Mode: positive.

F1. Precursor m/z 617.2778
{"peaks": [[70.0656, 467, "C4H8N+"], [102.0552, 388, "C4H8NO2+"], [130.0500, 92, "C5H8NO3+"], [187.1077, 1000, "C8H15N2O3+"], [195.0774, 228, "C9H11N2O3+"], [208.9299, 76], [213.0871, 236, "C9H13N2O4+"], [241.0822, 118, "C10H13N2O5+"], [342.1311, 545], [360.1413, 92, "C14H22N3O8+"], [413.1674, 286], [604.0740, 96]]}
Interpretation: Ion C25H41N6O12+, likely [M+H]+ of C25H40N6O12; structure open. Class: Polypeptides. (p = 0.94). Retention time: 44 s.
Structure candidates for C25H40N6O12 [M+H]+, most likely first: CC(=O)NC(CO)C(=O)NC(CCC(=O)O)C(=O)NC(C(=O)NC(C)C(=O)N1CCCC1C(=O)NC(C)C(=O)O)C(C)O (in silico) (12%); something else (88%)

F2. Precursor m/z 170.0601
{"peaks": [[56.9654, 10], [70.0655, 11], [72.0446, 32], [81.0699, 9], [84.9598, 8], [88.9527, 58], [89.0708, 62], [106.9634, 12], [107.9599, 9], [110.0712, 10], [115.0543, 102, "C9H7+ loss of C2HNO"], [118.9632, 9], [123.0805, 8], [123.9660, 8], [124.9735, 12], [128.0189, 10], [128.9708, 14], [142.0654, 148, "C10H8N+ loss of CO"], [146.9817, 32], [151.0588, 9], [152.0718, 9], [170.0601, 1000, "precursor"]]}
Interpretation: Ion formula C11H8NO+; adduct and structure open. Possibly formed in the source. (p = 0.98). Retention time: 50 s.

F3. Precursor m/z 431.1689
{"peaks": [[70.0655, 212, "C4H8N+"], [72.0810, 53, "C4H10N+"], [74.0606, 23], [81.0337, 26], [84.0445, 31], [84.0809, 78, "C5H10N+"], [86.0967, 198, "C5H12N+"], [96.0056, 98, "C2H3NNaO2+"], [102.0552, 19], [110.0714, 100, "C5H8N3+"], [112.0505, 25], [127.0504, 20], [129.1027, 66, "C6H13N2O+"], [152.0574, 24], [182.0587, 20], [185.0921, 63, "C8H13N2O3+"], [188.0706, 20], [210.0531, 90, "C11H9NNaO2+"], [213.0874, 62, "C9H13N2O4+"], [227.0794, 1000, "C11H12N2NaO2+"], [228.0825, 26], [418.1240, 18]]}
Interpretation: Ion formula C22H24N4NaO4+; adduct and structure open. (p = 0.95). Retention time: 51 s.

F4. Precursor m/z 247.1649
{"peaks": [[56.0501, 14], [60.0448, 12, "C2H6NO+"], [69.0703, 42, "C5H9+"], [70.0291, 48], [70.0655, 37, "C4H8N+"], [72.0810, 54, "C4H10N+"], [74.0603, 43], [84.0808, 15, "C5H10N+"], [86.0966, 1000, "C5H12N+"], [87.0997, 13], [116.0706, 107, "C5H10NO2+"], [132.1019, 64], [134.0812, 349, "C5H12NO3+"], [144.0650, 21], [146.0599, 126], [147.0640, 14], [155.1184, 13], [188.0706, 229], [189.0741, 75], [201.1234, 85], [205.0991, 22], [247.1651, 15, "precursor"]]}
Interpretation: Level 3: related to the [M+H]+ ion of Leu-Glu, CC(C)CC(N)C(=O)NC(CCC(=O)O)C(=O)O, with +H2 -O (-13.9793 Da). Formula C11H22N2O4, [M+H]+. The formula is firmer than the structure. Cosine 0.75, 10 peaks. Retention time: 50 s.

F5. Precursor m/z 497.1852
{"peaks": [[70.0655, 722, "C4H8N+"], [72.0811, 667, "C4H10N+"], [84.0445, 399, "C4H6NO+"], [84.0809, 247, "C5H10N+"], [86.0965, 229, "C5H12N+"], [96.0441, 60, "C5H6NO+"], [102.0550, 567, "C4H8NO2+"], [112.0504, 57, "C4H6N3O+"], [124.0395, 115, "C6H6NO2+"], [129.1021, 67, "C6H13N2O+"], [136.0758, 493, "C8H10NO+"], [141.0657, 667, "C6H9N2O2+"], [159.0766, 870, "C6H11N2O3+"], [165.0543, 87, "C9H9O3+"], [182.0807, 437, "C9H12NO3+"], [187.0712, 1000, "C7H11N2O4+"], [247.1085, 409, "C13H15N2O3+"], [293.1134, 651, "C14H17N2O5+"], [311.1234, 70, "C14H19N2O6+"], [316.1134, 90, "C12H18N3O7+"], [428.2890, 58], [476.2871, 66]]}
Interpretation: Ion C21H29N4O10+, likely [M+H]+ of C21H28N4O10; structure open. Class: Polypeptides. (p = 0.98). Retention time: 40 s.
Structure candidates for C21H28N4O10 [M+H]+, most likely first: NCC(=O)NC(CCC(=O)O)C(=O)NC(CCC(=O)O)C(=O)NC(Cc1ccc(O)cc1)C(=O)O (in silico) (15%); CC(NC(=O)C(N)CC(=O)O)C(=O)NC(CCC(=O)O)C(=O)NC(Cc1ccc(O)cc1)C(=O)O (in silico) (3%); something else (82%)
